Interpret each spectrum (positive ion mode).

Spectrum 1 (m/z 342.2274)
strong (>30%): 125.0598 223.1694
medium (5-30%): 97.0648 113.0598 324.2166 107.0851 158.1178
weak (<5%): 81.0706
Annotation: Ion formula C18H32NO5+; adduct and structure open. Retention 591 s.
Peak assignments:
324.2166 = C18H30NO4+ (loss of H2O)
223.1694 = C14H23O2+
158.1178 = C8H16NO2+
125.0598 = C7H9O2+
113.0598 = C6H9O2+
107.0851 = C8H11+
97.0648 = C6H9O+

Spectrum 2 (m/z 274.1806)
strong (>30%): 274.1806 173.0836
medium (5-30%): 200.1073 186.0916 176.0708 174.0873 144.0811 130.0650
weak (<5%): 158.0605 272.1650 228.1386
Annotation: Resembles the [M+H]+ spectrum of HMHQ (CCCCCCCc1nc2ccccc2c(O)c1C, m/z 258.1852); the precursor differs by +O. Ion C17H24NO2+, neutral C17H23NO2. Likely change: an extra oxygen (hydroxylated or oxidized form). Treat the relationship as a lead only. Retention 592 s.
Peak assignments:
274.1806 = precursor
200.1073 = C13H14NO+ (loss of C4H10O)
186.0916 = C12H12NO+ (loss of C5H12O)
176.0708 = C10H10NO2+ (loss of C7H14)
173.0836 = C11H11NO+•
144.0811 = C10H10N+
130.0650 = C9H8N+

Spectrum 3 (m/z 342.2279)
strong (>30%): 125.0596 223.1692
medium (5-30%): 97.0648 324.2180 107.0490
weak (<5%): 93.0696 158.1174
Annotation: Ion formula C18H32NO5+; adduct and structure open. Retention 594 s.
Peak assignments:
223.1692 = C14H23O2+
158.1174 = C8H16NO2+
125.0596 = C7H9O2+
107.0490 = C7H7O+
97.0648 = C6H9O+
93.0696 = C7H9+

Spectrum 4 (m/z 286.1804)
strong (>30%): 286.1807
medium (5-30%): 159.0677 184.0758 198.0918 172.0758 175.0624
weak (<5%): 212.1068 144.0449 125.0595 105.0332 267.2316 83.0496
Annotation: Formula C18H23NO2 ([M+H]+), rings plus double bonds: 8. No structure assigned. Retention 595 s.
Peak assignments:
286.1807 = precursor
212.1068 = C14H14NO+ (loss of C4H10O)
198.0918 = C13H12NO+ (loss of C5H12O)
184.0758 = C12H10NO+
175.0624 = C10H9NO2+•
172.0758 = C11H10NO+
159.0677 = C10H9NO+•
144.0449 = C9H6NO+
125.0595 = C7H9O2+
105.0332 = C7H5O+
83.0496 = C5H7O+

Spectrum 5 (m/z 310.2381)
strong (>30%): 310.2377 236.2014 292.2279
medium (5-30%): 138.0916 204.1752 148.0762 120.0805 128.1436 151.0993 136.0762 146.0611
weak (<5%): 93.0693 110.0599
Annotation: Ion formula C18H32NO3+; adduct and structure open. Retention 603 s.
Peak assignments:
310.2377 = precursor
292.2279 = C18H30NO2+ (loss of H2O)
236.2014 = C15H26NO+ (loss of C3H6O2)
204.1752 = C14H22N+
148.0762 = C9H10NO+
146.0611 = C9H8NO+
138.0916 = C8H12NO+
136.0762 = C8H10NO+
128.1436 = C8H18N+
120.0805 = C8H10N+
110.0599 = C6H8NO+
93.0693 = C7H9+

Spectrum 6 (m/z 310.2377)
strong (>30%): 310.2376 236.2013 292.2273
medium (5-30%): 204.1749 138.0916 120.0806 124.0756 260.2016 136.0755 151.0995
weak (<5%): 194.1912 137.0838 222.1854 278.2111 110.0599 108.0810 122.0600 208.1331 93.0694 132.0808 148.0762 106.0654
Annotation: Ion formula C18H32NO3+; adduct and structure open. Retention 605 s.
Peak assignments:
310.2376 = precursor
292.2273 = C18H30NO2+ (loss of H2O)
278.2111 = C17H28NO2+ (loss of CH4O)
260.2016 = C17H26NO+ (loss of CH6O2)
236.2013 = C15H26NO+ (loss of C3H6O2)
222.1854 = C14H24NO+ (loss of C4H8O2)
204.1749 = C14H22N+
194.1912 = C13H24N+
138.0916 = C8H12NO+
136.0755 = C8H10NO+
124.0756 = C7H10NO+
120.0806 = C8H10N+
110.0599 = C6H8NO+

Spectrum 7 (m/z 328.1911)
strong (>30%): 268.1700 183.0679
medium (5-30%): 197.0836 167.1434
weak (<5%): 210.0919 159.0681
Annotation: Ion formula C20H26NO3+; adduct and structure open. Retention 617 s.
Peak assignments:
268.1700 = C18H22NO+ (loss of C2H4O2)
210.0919 = C14H12NO+
197.0836 = C13H11NO+•
183.0679 = C12H9NO+•
167.1434 = C11H19O+

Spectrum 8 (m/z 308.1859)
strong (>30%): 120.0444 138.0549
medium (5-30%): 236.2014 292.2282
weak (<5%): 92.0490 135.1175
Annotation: Ion C17H26NO4+, likely [M+H]+ of C17H25NO4; structure open. Retention 618 s.
Chance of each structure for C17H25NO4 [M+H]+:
O=C(CCCCCCCCCO)Nc1ccccc1C(=O)O (in silico), p=0.15
other, p=0.85
Peak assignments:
236.2014 = C15H26NO+ (loss of C2O3)
138.0549 = C7H8NO2+
120.0444 = C7H6NO+
92.0490 = C6H6N+

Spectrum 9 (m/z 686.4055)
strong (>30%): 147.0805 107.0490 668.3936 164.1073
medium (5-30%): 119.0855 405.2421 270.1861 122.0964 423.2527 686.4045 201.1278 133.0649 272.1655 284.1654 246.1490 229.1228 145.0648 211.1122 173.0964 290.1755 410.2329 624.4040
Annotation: Level 4: C42H55NO7 | [M+H]+. Retention 619 s.
Peak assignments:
686.4045 = precursor
668.3936 = C42H54NO6+ (loss of H2O)
624.4040 = C41H54NO4+ (loss of CH2O3)
423.2527 = C27H35O4+
410.2329 = C25H32NO4+
405.2421 = C27H33O3+
290.1755 = C17H24NO3+
284.1654 = C18H22NO2+
272.1655 = C17H22NO2+
270.1861 = C18H24NO+
246.1490 = C15H20NO2+
229.1228 = C15H17O2+
211.1122 = C15H15O+
201.1278 = C14H17O+
173.0964 = C12H13O+
164.1073 = C10H14NO+
147.0805 = C10H11O+
145.0648 = C10H9O+
133.0649 = C9H9O+
122.0964 = C8H12N+
119.0855 = C9H11+
107.0490 = C7H7O+

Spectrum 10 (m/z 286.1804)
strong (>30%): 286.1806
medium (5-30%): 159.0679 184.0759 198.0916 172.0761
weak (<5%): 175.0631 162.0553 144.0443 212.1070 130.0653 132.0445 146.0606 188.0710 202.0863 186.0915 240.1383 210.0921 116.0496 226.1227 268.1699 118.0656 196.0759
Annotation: Level 3: C18H23NO2 | [M+H]+ | CCCCCC=CCc1c(C)c(O)c2ccccc2[n+]1[O-] or isomer. Retention 620 s.
Peak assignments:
286.1806 = precursor
268.1699 = C18H22NO+ (loss of H2O)
240.1383 = C16H18NO+ (loss of C2H6O)
226.1227 = C15H16NO+ (loss of C3H8O)
212.1070 = C14H14NO+ (loss of C4H10O)
202.0863 = C12H12NO2+ (loss of C6H12)
198.0916 = C13H12NO+ (loss of C5H12O)
188.0710 = C11H10NO2+ (loss of C7H14)
186.0915 = C12H12NO+
184.0759 = C12H10NO+
175.0631 = C10H9NO2+•
172.0761 = C11H10NO+
162.0553 = C9H8NO2+
159.0679 = C10H9NO+•
146.0606 = C9H8NO+
144.0443 = C9H6NO+
132.0445 = C8H6NO+
130.0653 = C9H8N+
118.0656 = C8H8N+
116.0496 = C8H6N+

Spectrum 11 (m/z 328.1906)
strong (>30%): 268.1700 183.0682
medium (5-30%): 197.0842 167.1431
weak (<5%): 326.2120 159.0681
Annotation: Ion formula C20H26NO3+; adduct and structure open. Retention 620 s.
Peak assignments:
268.1700 = C18H22NO+ (loss of C2H4O2)
197.0842 = C13H11NO+•
183.0682 = C12H9NO+•
167.1431 = C11H19O+

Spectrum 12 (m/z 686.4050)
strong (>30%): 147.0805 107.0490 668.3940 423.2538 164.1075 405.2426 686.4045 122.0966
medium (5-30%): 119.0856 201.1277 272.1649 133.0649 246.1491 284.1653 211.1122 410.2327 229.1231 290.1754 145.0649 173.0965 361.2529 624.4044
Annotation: Best formula C42H55NO7 as [M+H]+; not identified further. Retention 620 s.
Peak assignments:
686.4045 = precursor
668.3940 = C42H54NO6+ (loss of H2O)
624.4044 = C41H54NO4+ (loss of CH2O3)
423.2538 = C27H35O4+
410.2327 = C25H32NO4+
405.2426 = C27H33O3+
361.2529 = C26H33O+
290.1754 = C17H24NO3+
284.1653 = C18H22NO2+
272.1649 = C17H22NO2+
246.1491 = C15H20NO2+
229.1231 = C15H17O2+
211.1122 = C15H15O+
201.1277 = C14H17O+
173.0965 = C12H13O+
164.1075 = C10H14NO+
147.0805 = C10H11O+
145.0649 = C10H9O+
133.0649 = C9H9O+
122.0966 = C8H12N+
119.0856 = C9H11+
107.0490 = C7H7O+

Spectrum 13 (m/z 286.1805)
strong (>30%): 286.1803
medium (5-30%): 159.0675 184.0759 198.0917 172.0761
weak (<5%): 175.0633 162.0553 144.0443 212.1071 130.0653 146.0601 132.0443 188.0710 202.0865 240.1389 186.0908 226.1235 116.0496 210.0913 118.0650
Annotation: [M+H]+ of C18H23NO2; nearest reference c1(CC=CCCCCC)c(C)c(O)c2ccccc2[n+]1[O-], or a close isomer. Retention 621 s.
Peak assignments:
286.1803 = precursor
240.1389 = C16H18NO+ (loss of C2H6O)
226.1235 = C15H16NO+ (loss of C3H8O)
212.1071 = C14H14NO+ (loss of C4H10O)
202.0865 = C12H12NO2+ (loss of C6H12)
198.0917 = C13H12NO+ (loss of C5H12O)
188.0710 = C11H10NO2+ (loss of C7H14)
186.0908 = C12H12NO+
184.0759 = C12H10NO+
175.0633 = C10H9NO2+•
172.0761 = C11H10NO+
162.0553 = C9H8NO2+
159.0675 = C10H9NO+•
146.0601 = C9H8NO+
144.0443 = C9H6NO+
132.0443 = C8H6NO+
130.0653 = C9H8N+
118.0650 = C8H8N+
116.0496 = C8H6N+

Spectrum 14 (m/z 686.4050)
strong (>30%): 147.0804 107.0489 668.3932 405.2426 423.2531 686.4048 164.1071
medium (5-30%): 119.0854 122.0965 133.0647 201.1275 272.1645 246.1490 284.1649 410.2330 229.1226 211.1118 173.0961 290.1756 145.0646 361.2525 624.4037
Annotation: Formula only (level 4): ion C42H56NO7+; adduct uncertain. Retention 621 s.
Peak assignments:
686.4048 = precursor
668.3932 = C42H54NO6+ (loss of H2O)
624.4037 = C41H54NO4+ (loss of CH2O3)
423.2531 = C27H35O4+
410.2330 = C25H32NO4+
405.2426 = C27H33O3+
361.2525 = C26H33O+
290.1756 = C17H24NO3+
284.1649 = C18H22NO2+
272.1645 = C17H22NO2+
246.1490 = C15H20NO2+
229.1226 = C15H17O2+
211.1118 = C15H15O+
201.1275 = C14H17O+
173.0961 = C12H13O+
164.1071 = C10H14NO+
147.0804 = C10H11O+
145.0646 = C10H9O+
133.0647 = C9H9O+
122.0965 = C8H12N+
119.0854 = C9H11+
107.0489 = C7H7O+

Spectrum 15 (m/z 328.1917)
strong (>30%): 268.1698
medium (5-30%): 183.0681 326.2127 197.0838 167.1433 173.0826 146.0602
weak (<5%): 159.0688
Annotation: Ion formula C20H26NO3+; adduct and structure open. Retention 621 s.
Peak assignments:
268.1698 = C18H22NO+ (loss of C2H4O2)
197.0838 = C13H11NO+•
183.0681 = C12H9NO+•
167.1433 = C11H19O+
146.0602 = C9H8NO+

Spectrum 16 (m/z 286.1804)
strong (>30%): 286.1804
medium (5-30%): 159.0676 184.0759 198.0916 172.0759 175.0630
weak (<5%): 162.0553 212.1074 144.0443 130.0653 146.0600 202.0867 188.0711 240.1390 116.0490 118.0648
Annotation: Level 3: C18H23NO2 | [M+H]+ | CCCCCC=CCc1c(C)c(O)c2ccccc2[n+]1[O-] or isomer. Retention 622 s.
Peak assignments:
286.1804 = precursor
240.1390 = C16H18NO+ (loss of C2H6O)
212.1074 = C14H14NO+ (loss of C4H10O)
202.0867 = C12H12NO2+ (loss of C6H12)
198.0916 = C13H12NO+ (loss of C5H12O)
188.0711 = C11H10NO2+ (loss of C7H14)
184.0759 = C12H10NO+
175.0630 = C10H9NO2+•
172.0759 = C11H10NO+
162.0553 = C9H8NO2+
159.0676 = C10H9NO+•
146.0600 = C9H8NO+
144.0443 = C9H6NO+
130.0653 = C9H8N+
118.0648 = C8H8N+
116.0490 = C8H6N+

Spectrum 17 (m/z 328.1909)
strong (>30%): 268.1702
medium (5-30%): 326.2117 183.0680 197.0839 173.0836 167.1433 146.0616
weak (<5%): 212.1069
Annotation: Ion formula C20H26NO3+; adduct and structure open. Retention 623 s.
Peak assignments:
268.1702 = C18H22NO+ (loss of C2H4O2)
212.1069 = C14H14NO+
197.0839 = C13H11NO+•
183.0680 = C12H9NO+•
173.0836 = C11H11NO+•
167.1433 = C11H19O+

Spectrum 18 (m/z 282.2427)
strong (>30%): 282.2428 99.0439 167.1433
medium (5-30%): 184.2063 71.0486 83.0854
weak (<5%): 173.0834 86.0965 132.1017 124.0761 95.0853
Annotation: Best ion formula, uncertain: C17H32NO2+. Retention 625 s.
Peak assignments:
282.2428 = precursor
184.2063 = C12H26N+ (loss of C5H6O2)
167.1433 = C11H19O+
99.0439 = C5H7O2+
83.0854 = C6H11+
71.0486 = C4H7O+

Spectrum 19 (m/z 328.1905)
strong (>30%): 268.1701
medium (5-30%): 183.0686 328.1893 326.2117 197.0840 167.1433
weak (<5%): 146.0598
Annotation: Ion formula C20H26NO3+; adduct and structure open. Retention 625 s.
Peak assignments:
328.1893 = precursor
268.1701 = C18H22NO+ (loss of C2H4O2)
197.0840 = C13H11NO+•
183.0686 = C12H9NO+•
167.1433 = C11H19O+
146.0598 = C9H8NO+

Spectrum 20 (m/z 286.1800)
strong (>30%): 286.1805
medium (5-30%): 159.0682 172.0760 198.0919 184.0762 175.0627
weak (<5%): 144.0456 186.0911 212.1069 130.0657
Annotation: C18H23NO2, [M+H]+: CCCCCC=CCc1c(C)c(O)c2ccccc2[n+]1[O-] or an isomer (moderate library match). Retention 635 s.
Peak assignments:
286.1805 = precursor
212.1069 = C14H14NO+ (loss of C4H10O)
198.0919 = C13H12NO+ (loss of C5H12O)
186.0911 = C12H12NO+
184.0762 = C12H10NO+
175.0627 = C10H9NO2+•
172.0760 = C11H10NO+
159.0682 = C10H9NO+•
130.0657 = C9H8N+

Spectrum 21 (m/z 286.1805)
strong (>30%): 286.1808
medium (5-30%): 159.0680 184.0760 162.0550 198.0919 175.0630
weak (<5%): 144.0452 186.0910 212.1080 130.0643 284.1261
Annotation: Level 4: C18H23NO2 | [M+H]+. Retention 636 s.
Peak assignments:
286.1808 = precursor
212.1080 = C14H14NO+ (loss of C4H10O)
198.0919 = C13H12NO+ (loss of C5H12O)
186.0910 = C12H12NO+
184.0760 = C12H10NO+
175.0630 = C10H9NO2+•
162.0550 = C9H8NO2+
159.0680 = C10H9NO+•
144.0452 = C9H6NO+
130.0643 = C9H8N+

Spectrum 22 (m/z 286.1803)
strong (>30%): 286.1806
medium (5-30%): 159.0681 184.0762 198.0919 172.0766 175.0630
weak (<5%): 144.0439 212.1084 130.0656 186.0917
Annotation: C18H23NO2, [M+H]+: CCCCCC=CCc1c(C)c(O)c2ccccc2[n+]1[O-] or an isomer (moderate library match). Retention 638 s.
Peak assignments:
286.1806 = precursor
198.0919 = C13H12NO+ (loss of C5H12O)
186.0917 = C12H12NO+
184.0762 = C12H10NO+
175.0630 = C10H9NO2+•
172.0766 = C11H10NO+
159.0681 = C10H9NO+•
144.0439 = C9H6NO+
130.0656 = C9H8N+

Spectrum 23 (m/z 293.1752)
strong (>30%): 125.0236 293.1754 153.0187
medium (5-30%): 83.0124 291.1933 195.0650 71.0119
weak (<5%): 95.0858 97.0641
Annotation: Ion formula C17H25O4+; adduct and structure open. Retention 641 s.
Peak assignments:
293.1754 = precursor
195.0650 = C10H11O4+ (loss of C7H14)
153.0187 = C7H5O4+
125.0236 = C6H5O3+
95.0858 = C7H11+
83.0124 = C4H3O2+
71.0119 = C3H3O2+

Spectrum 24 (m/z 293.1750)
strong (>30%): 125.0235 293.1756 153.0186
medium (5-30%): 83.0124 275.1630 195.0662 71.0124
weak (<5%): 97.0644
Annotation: Ion formula C17H25O4+; adduct and structure open. Retention 643 s.
Peak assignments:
293.1756 = precursor
195.0662 = C10H11O4+ (loss of C7H14)
153.0186 = C7H5O4+
125.0235 = C6H5O3+
97.0644 = C6H9O+
83.0124 = C4H3O2+
71.0124 = C3H3O2+

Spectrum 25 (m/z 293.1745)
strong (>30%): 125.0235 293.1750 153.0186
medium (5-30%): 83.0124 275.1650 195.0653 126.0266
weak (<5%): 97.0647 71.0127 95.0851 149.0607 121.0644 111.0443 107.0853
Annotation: Ion formula C17H25O4+; adduct and structure open. Retention 644 s.
Peak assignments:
293.1750 = precursor
275.1650 = C17H23O3+ (loss of H2O)
195.0653 = C10H11O4+ (loss of C7H14)
153.0186 = C7H5O4+
149.0607 = C9H9O2+
125.0235 = C6H5O3+
97.0647 = C6H9O+
95.0851 = C7H11+
83.0124 = C4H3O2+
71.0127 = C3H3O2+

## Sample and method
Sample origin: Burkholderia thailandensis
MS platform: impact II
Preparation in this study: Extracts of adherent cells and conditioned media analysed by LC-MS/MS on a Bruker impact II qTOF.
Strain: E264
Material: bacterial culture extract
Data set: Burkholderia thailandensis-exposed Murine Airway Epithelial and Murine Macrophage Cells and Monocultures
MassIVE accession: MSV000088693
